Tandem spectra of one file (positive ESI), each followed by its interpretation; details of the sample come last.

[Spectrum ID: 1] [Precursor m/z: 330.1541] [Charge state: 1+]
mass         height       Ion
116.070      0.043        C5H10NO2+
117.055      0.054        C5H9O3+
124.076      0.017        C7H10NO+
134.081      0.024        C5H12NO3+
136.076      0.054        C8H10NO+
142.086      0.033        C7H12NO2+
144.066      0.031        C6H10NO3+
150.091      0.019        C9H12NO+
154.086      0.021        C8H12NO2+
164.071      0.042        C9H10NO2+
178.086      0.100        C10H12NO2+
185.092      0.036
186.076      0.017        C8H12NO4+
188.128      0.070        C9H18NO3+
192.102      0.017        C11H14NO2+
196.097      0.085        C10H14NO3+
197.081      0.089        C10H13O4+
197.092      0.042
213.087      0.049
214.071      0.106        C9H12NO5+
214.107      0.349        C10H16NO4+
215.111      0.025
215.139      0.017
234.112      0.040        C13H16NO3+ loss of C2H8O4
240.123      0.019        C12H18NO4+ loss of C3H6O3
252.123      0.108        C13H18NO4+ loss of C2H6O3
256.118      0.024        C12H18NO5+ loss of C3H6O2
270.133      0.051        C13H20NO5+ loss of C2H4O2
276.122      0.021        C15H18NO4+ loss of 3 H2O
278.139      0.019
284.149      0.019        C14H22NO5+ loss of CH2O2
294.134      0.092        C15H20NO5+ loss of 2 H2O
311.160      0.017
312.144      0.356        C15H22NO6+ loss of H2O
313.148      0.041
330.154      1.000        C15H24NO7+ (precursor)
END
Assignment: C15H24NO7+; most likely C15H23NO7 as [M+H]+. No structure assigned. (p = 0.86). RT 0.6 min.

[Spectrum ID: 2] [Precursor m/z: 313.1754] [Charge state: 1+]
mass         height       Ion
150.091      0.280        C9H12NO+
178.086      1.000        C10H12NO2+
179.090      0.067
180.088      0.156
181.091      0.049
313.176      0.049        C15H25N2O5+ (precursor)
END
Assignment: Best ion formula, uncertain: C15H25N2O5+. (p = 0.82). RT 0.6 min.

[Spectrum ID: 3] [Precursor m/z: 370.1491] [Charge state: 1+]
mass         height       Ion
149.060      0.041        C9H9O2+
159.044      0.073        C10H7O2+
177.055      1.000        C10H9O3+
178.058      0.062
194.102      0.272        C7H16NO5+
370.147      0.108        C17H24NO8+ (precursor)
END
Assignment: Ion formula C17H24NO8+; adduct and structure open. (p = 0.93). RT 0.7 min.

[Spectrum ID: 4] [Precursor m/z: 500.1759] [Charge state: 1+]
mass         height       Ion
127.039      0.050        C6H7O3+
145.049      0.140        C6H9O4+
163.039      0.845        C9H7O3+
164.042      0.049
177.055      1.000        C10H9O3+
178.058      0.063
194.102      0.061        C7H16NO5+
356.134      0.056        C16H22NO8+
500.176      0.063        C22H30NO12+ (precursor)
END
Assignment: Best ion formula, uncertain: C22H30NO12+. (p = 0.89). RT 1.0 min.

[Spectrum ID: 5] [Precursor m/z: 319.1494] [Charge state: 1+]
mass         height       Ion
100.039      0.114        C4H6NO2+
101.023      0.057        C4H5O3+
102.091      0.395        C5H12NO+
119.118      0.182        C5H15N2O+
138.091      0.041        C8H12NO+
154.086      0.155        C8H12NO2+
165.102      0.184        C9H13N2O+
168.102      0.050        C9H14NO2+
183.113      0.061        C9H15N2O2+
184.097      0.184        C9H14NO3+
201.123      1.000        C9H17N2O3+
202.107      0.063        C9H16NO4+
202.127      0.059
219.134      0.671        C9H19N2O4+
283.129      0.451        C13H19N2O5+ loss of 2 H2O
284.132      0.040
301.139      0.426        C13H21N2O6+ loss of H2O
302.143      0.050
END
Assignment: C13H23N2O7+; most likely C13H22N2O7 as [M+H]+. No structure assigned. (p = 0.99). RT 1.7 min.
Chance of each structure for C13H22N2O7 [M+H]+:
O=C(O)CCC(=O)NCCCCCN(O)C(=O)CCC(=O)O (in silico) 0.16
not listed 0.84

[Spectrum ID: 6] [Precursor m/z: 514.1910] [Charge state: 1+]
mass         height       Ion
127.039      0.053        C6H7O3+
145.049      0.115        C6H9O4+
146.053      0.041
177.055      1.000        C10H9O3+
178.058      0.693
179.060      0.096
END
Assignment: Ion formula C23H32NO12+; adduct and structure open. Class: Organooxygen compounds. (p = 0.99). RT 1.7 min.

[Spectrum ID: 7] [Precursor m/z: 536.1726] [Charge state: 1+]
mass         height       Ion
374.121      0.011        C17H21NNaO7+
392.131      0.172        C17H23NNaO8+
393.135      0.018
518.163      0.052        C23H29NNaO11+ loss of H2O
519.167      0.009
536.173      1.000        C23H31NNaO12+ (precursor)
END
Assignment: C23H31NNaO12+; most likely C23H31NO12 as [M+Na]+. No structure assigned. Class: Organooxygen compounds. (p = 0.96). RT 1.8 min.
Chance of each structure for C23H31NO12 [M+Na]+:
Methoxyhygromycin A, COC1C(O)C(O)C(NC(=O)C(C)=Cc2ccc(OC3OC(C(C)=O)C(O)C3O)c(O)c2)C(O)C1O 0.43
CC(=O)C1OC(Oc2ccc(CC(C)C(=O)NC3C(O)C(O)C4OCOC4C3O)cc2O)C(O)C1O (in silico) 0.04
not listed 0.53

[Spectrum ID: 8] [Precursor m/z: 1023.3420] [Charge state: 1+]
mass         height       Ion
145.049      0.243        C6H9O4+
177.055      1.000        C10H9O3+
178.058      0.045
321.097      0.061        C16H17O7+
512.176      0.148        C23H30NO12+
END
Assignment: Ion formula C46H59N2O24+; adduct and structure open. Class: Organooxygen compounds. (p = 0.90). RT 2.0 min.
Chance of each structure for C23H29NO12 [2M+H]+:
Hygromycin A, CC(=O)C1OC(Oc2ccc(C=C(C)C(=O)NC3C(O)C(O)C4OCOC4C3O)cc2O)C(O)C1O 0.30
CC(=O)C1OC(Oc2cc(C=C(C)C(=O)NC3C(O)C(O)C4OCOC4C3O)ccc2O)C(O)C1O 0.05
not listed 0.65

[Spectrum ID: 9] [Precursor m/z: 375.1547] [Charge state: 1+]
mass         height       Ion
109.076      0.011        C6H9N2+
117.054      0.008        C5H9O3+
154.074      0.074        C7H10N2O2+•
191.033      0.008        C10H7O4+
200.091      0.014        C9H14NO4+
226.095      0.193        C10H14N2O4+•
227.100      0.011
244.120      0.020        C14H16N2O2+•
252.123      0.008        C13H18NO4+
329.149      0.058        C18H21N2O4+ loss of CH2O2
334.126      0.026
357.145      0.011        C19H21N2O5+ loss of H2O
375.155      1.000        C19H23N2O6+ (precursor)
END
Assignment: Best ion formula, uncertain: C19H23N2O6+. (p = 0.51). RT 2.2 min.

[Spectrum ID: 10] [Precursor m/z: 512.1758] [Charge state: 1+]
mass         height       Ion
127.039      0.051        C6H7O3+
145.049      0.101        C6H9O4+
177.055      1.000        C10H9O3+
178.058      0.064
192.086      0.182        C7H14NO5+
END
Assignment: C23H30NO12+; most likely C23H29NO12 as [M+H]+. No structure assigned. (p = 0.76). RT 2.2 min.
Chance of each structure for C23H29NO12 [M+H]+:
Hygromycin A, CC(=O)C1OC(Oc2ccc(C=C(C)C(=O)NC3C(O)C(O)C4OCOC4C3O)cc2O)C(O)C1O 0.20
not listed 0.80

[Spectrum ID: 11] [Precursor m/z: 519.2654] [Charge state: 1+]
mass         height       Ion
165.102      0.042        C9H13N2O+
201.123      0.511        C9H17N2O3+
219.134      0.129        C9H19N2O4+
283.129      0.265        C13H19N2O5+
301.139      1.000        C13H21N2O6+
302.143      0.099
END
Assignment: C22H39N4O10+; most likely C22H38N4O10 as [M+H]+. No structure assigned. Class: Fatty Acyls. (p = 0.97). RT 2.6 min.
Chance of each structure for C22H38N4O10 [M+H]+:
O=C(O)CCC(=O)NCCCCCN(O)C(=O)CCC(=O)NCCCCCN(O)C(=O)CCC(=O)O (in silico) 0.22
not listed 0.78

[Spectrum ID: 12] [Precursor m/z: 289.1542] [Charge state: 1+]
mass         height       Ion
143.073      0.074
156.081      0.058        C11H10N+
158.060      0.055        C10H8NO+
217.097      0.683        C12H13N2O2+ loss of C4H8O
218.101      0.053
230.117      0.180        C14H16NO2+ loss of C2H5NO
272.128      1.000        C16H18NO3+ loss of NH3
273.131      0.118
END
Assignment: C16H21N2O3+; most likely C16H20N2O3 as [M+H]+. No structure assigned. Class: Indoles and derivatives. (p = 0.93). RT 2.6 min.

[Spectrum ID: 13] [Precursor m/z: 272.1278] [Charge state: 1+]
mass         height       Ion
156.081      0.156        C11H10N+
158.060      0.193        C10H8NO+
167.107      0.026        C10H15O2+
200.070      0.068        C12H10NO2+ loss of C4H8O
209.118      0.021
230.117      0.490        C14H16NO2+ loss of C2H2O
231.121      0.025
272.128      1.000        C16H18NO3+ (precursor)
END
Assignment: Ion formula C16H18NO3+; adduct and structure open. (p = 0.99). RT 2.6 min.

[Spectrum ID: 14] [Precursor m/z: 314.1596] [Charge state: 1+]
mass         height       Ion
152.107      0.091        C9H14NO+
198.112      1.000        C10H16NO3+
199.116      0.060
268.154      0.163        C14H22NO4+ loss of CH2O2
296.149      0.044        C15H22NO5+ loss of H2O
314.160      0.397        C15H24NO6+ (precursor)
END
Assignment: C15H24NO6+; most likely C15H23NO6 as [M+H]+. No structure assigned. (p = 0.92). RT 2.7 min.

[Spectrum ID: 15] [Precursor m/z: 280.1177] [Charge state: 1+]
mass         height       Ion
116.071      0.346        C5H10NO2+
119.049      0.140        C8H7O+
123.044      0.226        C7H7O2+
147.044      0.260        C9H7O2+
165.055      0.637        C9H9O3+
178.086      0.172        C10H12NO2+
224.092      0.152        C11H14NO4+ loss of C3H4O
234.112      0.817        C13H16NO3+ loss of CH2O2
235.116      0.047
239.089      0.186
280.118      1.000        C14H18NO5+ (precursor)
END
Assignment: C14H18NO5+; most likely C14H17NO5 as [M+H]+. No structure assigned. Class: Carboxylic acids and derivatives. (p = 0.95). RT 2.7 min.

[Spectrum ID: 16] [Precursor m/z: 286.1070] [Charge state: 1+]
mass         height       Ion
143.073      0.196        C10H9N+•
146.060      0.075        C9H8NO+
198.091      0.114        C13H12NO+ loss of C3H4O3
224.107      0.050        C15H14NO+ loss of CH2O3
226.086      0.063        C14H12NO2+ loss of C2H4O2
244.097      1.000        C14H14NO3+ loss of C2H2O
245.101      0.073
267.113      0.047
286.107      0.936        C16H16NO4+ (precursor)
END
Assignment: Ion formula C16H16NO4+; adduct and structure open. (p = 1.00). RT 2.7 min.

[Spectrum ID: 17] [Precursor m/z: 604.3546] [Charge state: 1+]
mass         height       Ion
100.039      0.073        C4H6NO2+
166.086      0.082        C9H12NO2+
168.102      0.114        C9H14NO2+
184.097      0.191        C9H14NO3+
185.100      0.070
186.112      1.000        C9H16NO3+
187.116      0.054
201.123      0.698        C9H17N2O3+
202.127      0.070
219.134      0.459        C9H19N2O4+
283.129      0.076        C13H19N2O5+
284.132      0.049
301.139      0.140        C13H21N2O6+
386.228      0.468        C18H32N3O6+
387.231      0.044
419.250      0.542        C18H35N4O7+
420.253      0.088
END
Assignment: C27H50N5O10+; most likely C27H49N5O10 as [M+H]+. No structure assigned. Class: Fatty Acyls. (p = 0.97). RT 2.8 min.
Chance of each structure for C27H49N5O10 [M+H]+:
O=C(O)CCC(=O)NCCCCCN(O)C(=O)CCC(=O)NCCCCCN(O)C(=O)CCC(=O)NCCCCCO (in silico) 0.07
CCCCCN(O)C(=O)CCC(=O)NCCCCCN(O)C(=O)CCC(=O)NCCCCCN(O)C(=O)CCC(=O)O (in silico) 0.04
not listed 0.89

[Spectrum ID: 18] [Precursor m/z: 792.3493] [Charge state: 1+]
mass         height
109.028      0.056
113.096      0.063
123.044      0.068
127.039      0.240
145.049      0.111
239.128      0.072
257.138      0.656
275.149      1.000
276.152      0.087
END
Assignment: Unassigned. RT 2.8 min.

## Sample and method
Sample origin: Streptomyces sp.
Acquired on: Q Exactive
Study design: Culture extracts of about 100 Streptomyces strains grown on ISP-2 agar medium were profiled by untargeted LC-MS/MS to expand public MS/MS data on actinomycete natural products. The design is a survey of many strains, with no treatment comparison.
Medium: ISP-2 agar
Method: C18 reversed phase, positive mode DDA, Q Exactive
Material: culture extract
Time: 14 days
Extract: methanol
Dataset: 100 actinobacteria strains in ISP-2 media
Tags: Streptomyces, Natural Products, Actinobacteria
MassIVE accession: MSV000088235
